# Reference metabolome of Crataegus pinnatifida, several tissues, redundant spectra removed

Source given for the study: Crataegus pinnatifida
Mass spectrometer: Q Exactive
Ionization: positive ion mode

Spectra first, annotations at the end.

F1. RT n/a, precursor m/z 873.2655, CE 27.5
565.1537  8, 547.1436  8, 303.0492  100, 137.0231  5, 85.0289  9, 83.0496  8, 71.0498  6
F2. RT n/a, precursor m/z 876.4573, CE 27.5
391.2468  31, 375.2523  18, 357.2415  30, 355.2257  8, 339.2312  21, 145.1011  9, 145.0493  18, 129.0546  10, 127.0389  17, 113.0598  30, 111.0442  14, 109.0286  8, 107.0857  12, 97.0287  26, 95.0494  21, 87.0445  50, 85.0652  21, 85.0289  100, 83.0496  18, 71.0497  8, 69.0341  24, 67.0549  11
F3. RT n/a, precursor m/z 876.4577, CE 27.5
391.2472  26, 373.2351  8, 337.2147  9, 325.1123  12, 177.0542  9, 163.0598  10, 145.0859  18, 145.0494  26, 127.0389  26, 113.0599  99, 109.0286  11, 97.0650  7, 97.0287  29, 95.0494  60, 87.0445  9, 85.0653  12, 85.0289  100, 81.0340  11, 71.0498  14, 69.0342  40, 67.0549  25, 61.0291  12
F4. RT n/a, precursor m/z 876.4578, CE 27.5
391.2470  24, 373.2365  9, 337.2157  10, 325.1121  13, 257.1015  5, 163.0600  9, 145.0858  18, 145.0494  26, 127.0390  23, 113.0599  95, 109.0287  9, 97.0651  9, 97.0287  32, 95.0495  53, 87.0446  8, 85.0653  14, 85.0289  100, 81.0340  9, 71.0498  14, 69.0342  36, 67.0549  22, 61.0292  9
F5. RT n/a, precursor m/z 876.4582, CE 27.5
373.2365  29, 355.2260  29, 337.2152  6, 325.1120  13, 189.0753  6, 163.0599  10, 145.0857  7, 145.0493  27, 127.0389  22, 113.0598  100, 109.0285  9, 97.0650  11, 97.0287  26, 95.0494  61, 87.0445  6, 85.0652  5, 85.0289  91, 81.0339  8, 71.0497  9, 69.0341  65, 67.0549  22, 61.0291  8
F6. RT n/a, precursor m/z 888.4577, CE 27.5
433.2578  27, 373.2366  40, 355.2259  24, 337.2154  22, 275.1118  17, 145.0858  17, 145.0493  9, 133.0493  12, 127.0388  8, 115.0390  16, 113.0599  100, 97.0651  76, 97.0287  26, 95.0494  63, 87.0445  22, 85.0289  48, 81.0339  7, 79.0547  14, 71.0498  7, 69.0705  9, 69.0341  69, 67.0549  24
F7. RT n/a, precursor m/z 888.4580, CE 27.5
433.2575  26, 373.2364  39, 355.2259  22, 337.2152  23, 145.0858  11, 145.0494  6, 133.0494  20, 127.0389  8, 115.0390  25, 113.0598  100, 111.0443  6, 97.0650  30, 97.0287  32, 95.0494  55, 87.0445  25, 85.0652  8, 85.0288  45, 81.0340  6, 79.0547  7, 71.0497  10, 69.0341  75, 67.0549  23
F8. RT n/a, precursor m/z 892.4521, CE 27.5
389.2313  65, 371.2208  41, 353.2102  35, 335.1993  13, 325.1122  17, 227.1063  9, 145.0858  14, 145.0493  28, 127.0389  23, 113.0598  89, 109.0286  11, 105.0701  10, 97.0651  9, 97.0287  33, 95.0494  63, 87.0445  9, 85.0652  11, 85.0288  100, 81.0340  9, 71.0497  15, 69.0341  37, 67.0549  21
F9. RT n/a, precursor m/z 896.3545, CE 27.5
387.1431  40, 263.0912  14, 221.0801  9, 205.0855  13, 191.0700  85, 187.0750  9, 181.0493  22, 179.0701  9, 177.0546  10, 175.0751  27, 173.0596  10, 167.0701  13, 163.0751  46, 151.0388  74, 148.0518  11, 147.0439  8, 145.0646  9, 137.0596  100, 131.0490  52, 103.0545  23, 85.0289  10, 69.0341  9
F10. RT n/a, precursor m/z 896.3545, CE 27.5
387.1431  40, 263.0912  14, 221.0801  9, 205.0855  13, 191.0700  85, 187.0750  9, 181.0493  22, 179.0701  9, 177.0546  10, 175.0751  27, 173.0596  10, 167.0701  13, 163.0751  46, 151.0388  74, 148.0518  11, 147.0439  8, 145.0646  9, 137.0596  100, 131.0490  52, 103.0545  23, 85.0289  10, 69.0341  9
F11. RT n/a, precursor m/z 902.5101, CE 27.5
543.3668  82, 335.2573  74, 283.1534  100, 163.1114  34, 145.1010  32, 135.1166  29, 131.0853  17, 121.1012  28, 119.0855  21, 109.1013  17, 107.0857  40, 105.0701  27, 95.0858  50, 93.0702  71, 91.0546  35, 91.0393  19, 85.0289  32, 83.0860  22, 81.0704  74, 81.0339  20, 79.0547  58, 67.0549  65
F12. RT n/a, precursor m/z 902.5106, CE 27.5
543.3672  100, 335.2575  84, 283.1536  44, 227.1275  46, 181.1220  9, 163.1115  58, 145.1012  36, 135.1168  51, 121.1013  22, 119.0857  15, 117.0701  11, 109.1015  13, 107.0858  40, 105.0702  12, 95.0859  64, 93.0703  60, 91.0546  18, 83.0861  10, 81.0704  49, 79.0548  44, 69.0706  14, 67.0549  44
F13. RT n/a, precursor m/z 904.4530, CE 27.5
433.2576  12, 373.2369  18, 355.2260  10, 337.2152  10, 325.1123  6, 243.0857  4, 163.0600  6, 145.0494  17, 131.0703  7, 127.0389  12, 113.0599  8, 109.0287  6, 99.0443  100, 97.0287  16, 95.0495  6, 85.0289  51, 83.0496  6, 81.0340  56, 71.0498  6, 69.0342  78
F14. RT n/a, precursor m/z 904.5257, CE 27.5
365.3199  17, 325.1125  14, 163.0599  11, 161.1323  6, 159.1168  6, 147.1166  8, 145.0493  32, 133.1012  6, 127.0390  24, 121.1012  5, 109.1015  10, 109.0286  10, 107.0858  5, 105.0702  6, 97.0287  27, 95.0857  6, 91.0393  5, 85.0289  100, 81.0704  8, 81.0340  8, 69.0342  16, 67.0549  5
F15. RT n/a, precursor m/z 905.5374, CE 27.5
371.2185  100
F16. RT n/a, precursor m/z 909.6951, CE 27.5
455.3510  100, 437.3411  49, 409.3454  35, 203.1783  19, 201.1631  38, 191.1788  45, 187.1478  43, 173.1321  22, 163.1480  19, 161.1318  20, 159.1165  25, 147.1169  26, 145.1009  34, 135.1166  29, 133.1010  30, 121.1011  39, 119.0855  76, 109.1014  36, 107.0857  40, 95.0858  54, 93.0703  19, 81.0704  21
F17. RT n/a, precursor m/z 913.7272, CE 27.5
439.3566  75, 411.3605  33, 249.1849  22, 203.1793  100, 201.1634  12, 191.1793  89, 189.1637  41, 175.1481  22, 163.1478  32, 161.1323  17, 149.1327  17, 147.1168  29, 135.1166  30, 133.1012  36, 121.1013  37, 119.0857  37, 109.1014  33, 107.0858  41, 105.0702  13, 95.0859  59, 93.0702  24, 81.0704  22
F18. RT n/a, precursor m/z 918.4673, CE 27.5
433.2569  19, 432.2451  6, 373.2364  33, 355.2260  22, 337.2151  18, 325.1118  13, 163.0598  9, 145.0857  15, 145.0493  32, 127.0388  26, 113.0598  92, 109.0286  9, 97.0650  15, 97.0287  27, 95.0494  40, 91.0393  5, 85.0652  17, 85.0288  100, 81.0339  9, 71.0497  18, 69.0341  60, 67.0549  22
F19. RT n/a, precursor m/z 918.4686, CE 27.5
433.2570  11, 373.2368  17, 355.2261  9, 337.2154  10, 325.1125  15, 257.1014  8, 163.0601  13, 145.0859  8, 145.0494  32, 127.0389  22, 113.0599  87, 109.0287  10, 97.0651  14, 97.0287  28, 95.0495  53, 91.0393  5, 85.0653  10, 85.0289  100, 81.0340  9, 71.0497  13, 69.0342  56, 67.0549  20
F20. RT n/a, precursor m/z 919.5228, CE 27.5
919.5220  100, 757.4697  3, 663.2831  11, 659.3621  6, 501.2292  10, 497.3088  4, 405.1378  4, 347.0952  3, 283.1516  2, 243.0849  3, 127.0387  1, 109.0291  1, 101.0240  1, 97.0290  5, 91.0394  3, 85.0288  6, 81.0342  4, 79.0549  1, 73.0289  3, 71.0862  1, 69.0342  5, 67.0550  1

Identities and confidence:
F1 (873.2655): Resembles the [M+H]+ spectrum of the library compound (CC1OC(OCC2OC(Oc3c(-c4ccc(O)c(O)c4)oc4cc(O)cc(O)c4c3=O)C(OC3OC(C)C(O)C(OC4OC(CO)C(O)C(O)C4O)C3O)C(O)C2O)C(O)C(O)C1O, m/z 919.2714); the precursor differs by -CH2O2. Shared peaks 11, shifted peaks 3. So [M+H]+ of C38H48O23. The link is tentative.
Annotated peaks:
- 71.0498 = C4H7O+
- 83.0496 = C5H7O+
- 85.0289 = C4H5O2+
- 137.0231 = C7H5O3+
- 303.0492 = C15H11O7+
- 565.1537 = C26H29O14+
F2 (876.4573): Likely formula C42H66O18 ([M+NH4]+, ion C42H70NO18+). Estimated probability 0.97.
Annotated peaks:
- 67.0549 = C5H7+
- 69.0341 = C4H5O+
- 71.0497 = C4H7O+
- 83.0496 = C5H7O+
- 85.0289 = C4H5O2+
- 85.0652 = C5H9O+
- 87.0445 = C4H7O2+
- 95.0494 = C6H7O+
- 97.0287 = C5H5O2+
- 107.0857 = C8H11+
- 109.0286 = C6H5O2+
- 111.0442 = C6H7O2+
- 113.0598 = C6H9O2+
- 127.0389 = C6H7O3+
- 129.0546 = C6H9O3+
- 145.0493 = C6H9O4+
- 145.1011 = C11H13+
- 339.2312 = C23H31O2+
- 357.2415 = C23H33O3+
- 375.2523 = C23H35O4+
F3 (876.4577): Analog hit: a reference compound | COC1CC(OC2CCC3(C)C(CCC45CCC(C6=CC(=O)OC6)C(C)(CCC43)C5=O)C2)OC(C)C1OC1OC(COC2OC(CO)C(O)C(O)C2O)C(O)C(O)C1O | [M+NH4]+ | delta +18.0106 | +H2O. 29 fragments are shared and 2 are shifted. Ion formula C42H70NO18+. The scaffold is a hypothesis.
Annotated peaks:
- 61.0291 = C2H5O2+
- 67.0549 = C5H7+
- 69.0342 = C4H5O+
- 71.0498 = C4H7O+
- 81.0340 = C5H5O+
- 85.0289 = C4H5O2+
- 85.0653 = C5H9O+
- 87.0445 = C4H7O2+
- 95.0494 = C6H7O+
- 97.0287 = C5H5O2+
- 97.0650 = C6H9O+
- 109.0286 = C6H5O2+
- 113.0599 = C6H9O2+
- 127.0389 = C6H7O3+
- 145.0494 = C6H9O4+
- 145.0859 = C7H13O3+
- 163.0598 = C6H11O5+
- 391.2472 = C23H35O5+
F4 (876.4578): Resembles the [M+NH4]+ spectrum of a known compound (COC1CC(OC2CCC3(C)C(CCC45CCC(C6=CC(=O)OC6)C(C)(CCC43)C5=O)C2)OC(C)C1OC1OC(COC2OC(CO)C(O)C(O)C2O)C(O)C(O)C1O, m/z 858.4482); the precursor differs by +H2O. (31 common, 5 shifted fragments) Ion formula C42H70NO18+. The formula is firmer than the structure.
Annotated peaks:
- 61.0292 = C2H5O2+
- 67.0549 = C5H7+
- 69.0342 = C4H5O+
- 71.0498 = C4H7O+
- 81.0340 = C5H5O+
- 85.0289 = C4H5O2+
- 85.0653 = C5H9O+
- 87.0446 = C4H7O2+
- 95.0495 = C6H7O+
- 97.0287 = C5H5O2+
- 97.0651 = C6H9O+
- 109.0287 = C6H5O2+
- 113.0599 = C6H9O2+
- 127.0390 = C6H7O3+
- 145.0494 = C6H9O4+
- 145.0858 = C7H13O3+
- 163.0600 = C6H11O5+
- 257.1015 = C12H17O6+
- 325.1121 = C12H21O10+
- 373.2365 = C23H33O4+
- 391.2470 = C23H35O5+
F5 (876.4582): Likely formula C42H66O18 ([M+NH4]+, ion C42H70NO18+).
Annotated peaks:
- 61.0291 = C2H5O2+
- 67.0549 = C5H7+
- 69.0341 = C4H5O+
- 71.0497 = C4H7O+
- 81.0339 = C5H5O+
- 85.0289 = C4H5O2+
- 85.0652 = C5H9O+
- 87.0445 = C4H7O2+
- 95.0494 = C6H7O+
- 97.0287 = C5H5O2+
- 97.0650 = C6H9O+
- 109.0285 = C6H5O2+
- 113.0598 = C6H9O2+
- 127.0389 = C6H7O3+
- 145.0493 = C6H9O4+
- 145.0857 = C7H13O3+
- 163.0599 = C6H11O5+
- 189.0753 = C8H13O5+
- 325.1120 = C12H21O10+
- 355.2260 = C23H31O3+
- 373.2365 = C23H33O4+
F6 (888.4577): Likely formula C43H66O18 ([M+NH4]+, ion C43H70NO18+). Estimated probability 1.00.
Annotated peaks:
- 67.0549 = C5H7+
- 69.0341 = C4H5O+
- 69.0705 = C5H9+
- 71.0498 = C4H7O+
- 79.0547 = C6H7+
- 81.0339 = C5H5O+
- 85.0289 = C4H5O2+
- 87.0445 = C4H7O2+
- 95.0494 = C6H7O+
- 97.0287 = C5H5O2+
- 97.0651 = C6H9O+
- 113.0599 = C6H9O2+
- 115.0390 = C5H7O3+
- 127.0388 = C6H7O3+
- 133.0493 = C5H9O4+
- 145.0493 = C6H9O4+
- 145.0858 = C7H13O3+
- 275.1118 = C12H19O7+
- 337.2154 = C23H29O2+
- 355.2259 = C23H31O3+
- 373.2366 = C23H33O4+
- 433.2578 = C25H37O6+
F7 (888.4580): Likely formula C43H66O18 ([M+NH4]+, ion C43H70NO18+). Likely class: Steroids and steroid derivatives.
Annotated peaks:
- 67.0549 = C5H7+
- 69.0341 = C4H5O+
- 71.0497 = C4H7O+
- 79.0547 = C6H7+
- 81.0340 = C5H5O+
- 85.0288 = C4H5O2+
- 85.0652 = C5H9O+
- 87.0445 = C4H7O2+
- 95.0494 = C6H7O+
- 97.0287 = C5H5O2+
- 97.0650 = C6H9O+
- 111.0443 = C6H7O2+
- 113.0598 = C6H9O2+
- 115.0390 = C5H7O3+
- 127.0389 = C6H7O3+
- 133.0494 = C5H9O4+
- 145.0494 = C6H9O4+
- 145.0858 = C7H13O3+
- 355.2259 = C23H31O3+
- 373.2364 = C23H33O4+
- 433.2575 = C25H37O6+
F8 (892.4521): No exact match. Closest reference: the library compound, COC1CC(OC2CCC3(C)C(CCC45CCC(C6=CC(=O)OC6)C(C)(CCC43)C5=O)C2)OC(C)C1OC1OC(COC2OC(CO)C(O)C(O)C2O)C(O)C(O)C1O ([M+NH4]+ 858.4482), shifted by +34.0055 (+H2O2). 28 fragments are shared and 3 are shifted. That gives C42H66O19 ([M+NH4]+). Probably two hydroxyls across a double bond; the site is not known. The scaffold is a hypothesis.
Annotated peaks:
- 67.0549 = C5H7+
- 69.0341 = C4H5O+
- 71.0497 = C4H7O+
- 81.0340 = C5H5O+
- 85.0288 = C4H5O2+
- 85.0652 = C5H9O+
- 87.0445 = C4H7O2+
- 95.0494 = C6H7O+
- 97.0287 = C5H5O2+
- 97.0651 = C6H9O+
- 105.0701 = C8H9+
- 109.0286 = C6H5O2+
- 113.0598 = C6H9O2+
- 127.0389 = C6H7O3+
- 145.0493 = C6H9O4+
- 145.0858 = C7H13O3+
- 353.2102 = C23H29O3+
- 371.2208 = C23H31O4+
- 389.2313 = C23H33O5+
F9 (896.3545): Likely formula C42H54O20 ([M+NH4]+, ion C42H58NO20+).
Annotated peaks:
- 69.0341 = C4H5O+
- 85.0289 = C4H5O2+
- 103.0545 = C8H7+
- 131.0490 = C9H7O+
- 137.0596 = C8H9O2+
- 145.0646 = C10H9O+
- 147.0439 = C9H7O2+
- 148.0518 = C9H8O2+•
- 151.0388 = C8H7O3+
- 163.0751 = C10H11O2+
- 167.0701 = C9H11O3+
- 173.0596 = C11H9O2+
- 175.0751 = C11H11O2+
- 177.0546 = C10H9O3+
- 179.0701 = C10H11O3+
- 181.0493 = C9H9O4+
- 187.0750 = C12H11O2+
- 191.0700 = C11H11O3+
- 205.0855 = C12H13O3+
- 221.0801 = C12H13O4+
- 263.0912 = C14H15O5+
- 387.1431 = C21H23O7+
F10 (896.3545): Likely formula C42H54O20 ([M+NH4]+, ion C42H58NO20+).
Annotated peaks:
- 69.0341 = C4H5O+
- 85.0289 = C4H5O2+
- 103.0545 = C8H7+
- 131.0490 = C9H7O+
- 137.0596 = C8H9O2+
- 145.0646 = C10H9O+
- 147.0439 = C9H7O2+
- 148.0518 = C9H8O2+•
- 151.0388 = C8H7O3+
- 163.0751 = C10H11O2+
- 167.0701 = C9H11O3+
- 173.0596 = C11H9O2+
- 175.0751 = C11H11O2+
- 177.0546 = C10H9O3+
- 179.0701 = C10H11O3+
- 181.0493 = C9H9O4+
- 187.0750 = C12H11O2+
- 191.0700 = C11H11O3+
- 205.0855 = C12H13O3+
- 221.0801 = C12H13O4+
- 263.0912 = C14H15O5+
- 387.1431 = C21H23O7+
F11 (902.5101): Likely formula C45H72O17 ([M+NH4]+, ion C45H76NO17+).
Annotated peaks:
- 67.0549 = C5H7+
- 79.0547 = C6H7+
- 81.0339 = C5H5O+
- 81.0704 = C6H9+
- 83.0860 = C6H11+
- 85.0289 = C4H5O2+
- 91.0393 = C3H7O3+
- 91.0546 = C7H7+
- 93.0702 = C7H9+
- 95.0858 = C7H11+
- 105.0701 = C8H9+
- 107.0857 = C8H11+
- 109.1013 = C8H13+
- 119.0855 = C9H11+
- 121.1012 = C9H13+
- 131.0853 = C10H11+
- 135.1166 = C10H15+
- 145.1010 = C11H13+
- 163.1114 = C11H15O+
- 283.1534 = C15H23O5+
- 335.2573 = C21H35O3+
- 543.3668 = C33H51O6+
F12 (902.5106): Likely formula C45H72O17 ([M+NH4]+, ion C45H76NO17+).
Annotated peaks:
- 67.0549 = C5H7+
- 69.0706 = C5H9+
- 79.0548 = C6H7+
- 81.0704 = C6H9+
- 83.0861 = C6H11+
- 91.0546 = C7H7+
- 93.0703 = C7H9+
- 95.0859 = C7H11+
- 105.0702 = C8H9+
- 107.0858 = C8H11+
- 109.1015 = C8H13+
- 117.0701 = C9H9+
- 119.0857 = C9H11+
- 121.1013 = C9H13+
- 135.1168 = C10H15+
- 145.1012 = C11H13+
- 163.1115 = C11H15O+
- 181.1220 = C11H17O2+
- 227.1275 = C12H19O4+
- 283.1536 = C15H23O5+
- 335.2575 = C21H35O3+
- 543.3672 = C33H51O6+
F13 (904.4530): Level 3: related to the [M+NH4]+ ion of a known compound, COC1CC(OC2CCC3(C)C(CCC4C3CCC3(C)C(C5=CC(=O)OC5)C(OC(C)=O)CC43O)C2)OC(C)C1OC1OC(COC2OC(CO)C(O)C(O)C2O)C(O)C(O)C1O, with -CH2 (-14.0157 Da). 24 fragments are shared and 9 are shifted. So [M+NH4]+ of C43H66O19. Suggests one CH2 fewer (demethylated form or lower homolog). The formula is firmer than the structure.
Annotated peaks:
- 69.0342 = C4H5O+
- 71.0498 = C4H7O+
- 81.0340 = C5H5O+
- 83.0496 = C5H7O+
- 85.0289 = C4H5O2+
- 95.0495 = C6H7O+
- 97.0287 = C5H5O2+
- 99.0443 = C5H7O2+
- 109.0287 = C6H5O2+
- 113.0599 = C6H9O2+
- 127.0389 = C6H7O3+
- 131.0703 = C6H11O3+
- 145.0494 = C6H9O4+
- 163.0600 = C6H11O5+
- 243.0857 = C11H15O6+
- 325.1123 = C12H21O10+
- 355.2260 = C23H31O3+
- 373.2369 = C23H33O4+
- 433.2576 = C25H37O6+
F14 (904.5257): Likely formula C45H74O17 ([M+NH4]+, ion C45H78NO17+).
Annotated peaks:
- 67.0549 = C5H7+
- 69.0342 = C4H5O+
- 81.0340 = C5H5O+
- 81.0704 = C6H9+
- 85.0289 = C4H5O2+
- 91.0393 = C3H7O3+
- 95.0857 = C7H11+
- 97.0287 = C5H5O2+
- 105.0702 = C8H9+
- 107.0858 = C8H11+
- 109.0286 = C6H5O2+
- 109.1015 = C8H13+
- 121.1012 = C9H13+
- 127.0390 = C6H7O3+
- 133.1012 = C10H13+
- 145.0493 = C6H9O4+
- 147.1166 = C11H15+
- 159.1168 = C12H15+
- 161.1323 = C12H17+
- 163.0599 = C6H11O5+
- 325.1125 = C12H21O10+
- 365.3199 = C27H41+
F15 (905.5374): No annotation.
F16 (909.6951): The ion is C60H93O6+. Estimated probability 0.97.
Annotated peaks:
- 81.0704 = C6H9+
- 93.0703 = C7H9+
- 95.0858 = C7H11+
- 107.0857 = C8H11+
- 109.1014 = C8H13+
- 119.0855 = C9H11+
- 121.1011 = C9H13+
- 133.1010 = C10H13+
- 135.1166 = C10H15+
- 145.1009 = C11H13+
- 147.1169 = C11H15+
- 159.1165 = C12H15+
- 161.1318 = C12H17+
- 163.1480 = C12H19+
- 173.1321 = C13H17+
- 187.1478 = C14H19+
- 191.1788 = C14H23+
- 201.1631 = C15H21+
- 409.3454 = C29H45O+
- 437.3411 = C30H45O2+
- 455.3510 = C30H47O3+
F17 (913.7272): The ion is C60H97O6+. Estimated probability 1.00.
Annotated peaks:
- 81.0704 = C6H9+
- 93.0702 = C7H9+
- 95.0859 = C7H11+
- 105.0702 = C8H9+
- 107.0858 = C8H11+
- 109.1014 = C8H13+
- 119.0857 = C9H11+
- 121.1013 = C9H13+
- 133.1012 = C10H13+
- 135.1166 = C10H15+
- 147.1168 = C11H15+
- 149.1327 = C11H17+
- 161.1323 = C12H17+
- 163.1478 = C12H19+
- 175.1481 = C13H19+
- 189.1637 = C14H21+
- 191.1793 = C14H23+
- 201.1634 = C15H21+
- 203.1793 = C15H23+
- 249.1849 = C16H25O2+
- 439.3566 = C30H47O2+
F18 (918.4673): Level 3: C44H68O19 | [M+NH4]+ | COC1CC(OC2CCC3(C)C(CCC4C3CCC3(C)C(C5=CC(=O)OC5)C(OC(C)=O)CC43O)C2)OC(C)C1OC1OC(COC2OC(CO)C(O)C(O)C2O)C(O)C(O)C1O or isomer.
Annotated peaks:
- 67.0549 = C5H7+
- 69.0341 = C4H5O+
- 71.0497 = C4H7O+
- 81.0339 = C5H5O+
- 85.0288 = C4H5O2+
- 95.0494 = C6H7O+
- 97.0287 = C5H5O2+
- 97.0650 = C6H9O+
- 109.0286 = C6H5O2+
- 113.0598 = C6H9O2+
- 127.0388 = C6H7O3+
- 145.0493 = C6H9O4+
- 145.0857 = C7H13O3+
- 163.0598 = C6H11O5+
- 355.2260 = C23H31O3+
- 373.2364 = C23H33O4+
F19 (918.4686): C44H68O19, [M+NH4]+: COC1CC(OC2CCC3(C)C(CCC4C3CCC3(C)C(C5=CC(=O)OC5)C(OC(C)=O)CC43O)C2)OC(C)C1OC1OC(COC2OC(CO)C(O)C(O)C2O)C(O)C(O)C1O or an isomer (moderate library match).
Annotated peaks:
- 67.0549 = C5H7+
- 69.0342 = C4H5O+
- 71.0497 = C4H7O+
- 81.0340 = C5H5O+
- 85.0289 = C4H5O2+
- 95.0495 = C6H7O+
- 97.0287 = C5H5O2+
- 97.0651 = C6H9O+
- 109.0287 = C6H5O2+
- 113.0599 = C6H9O2+
- 127.0389 = C6H7O3+
- 145.0494 = C6H9O4+
- 145.0859 = C7H13O3+
- 163.0601 = C6H11O5+
- 257.1014 = C12H17O6+
- 325.1125 = C12H21O10+
- 337.2154 = C23H29O2+
- 355.2261 = C23H31O3+
- 373.2368 = C23H33O4+
F20 (919.5228): Likely formula C44H80O18 ([M+Na]+, ion C44H80NaO18+). Estimated probability 0.92.
Annotated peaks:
- 67.0550 = C5H7+
- 69.0342 = C4H5O+
- 71.0862 = C5H11+
- 73.0289 = C3H5O2+
- 79.0549 = C6H7+
- 81.0342 = C5H5O+
- 85.0288 = C4H5O2+
- 91.0394 = C3H7O3+
- 97.0290 = C5H5O2+
- 101.0240 = C4H5O3+
- 109.0291 = C6H5O2+
- 127.0387 = C6H7O3+
- 243.0849 = C9H16NaO6+
- 283.1516 = C13H24NaO5+
- 347.0952 = C12H20NaO10+
- 405.1378 = C15H26NaO11+
- 497.3088 = C25H46NaO8+
- 501.2292 = C31H33O6+
- 663.2831 = C28H48NaO16+
- 757.4697 = C38H70NaO13+
- 919.5220 = C44H80NaO18+ (precursor)
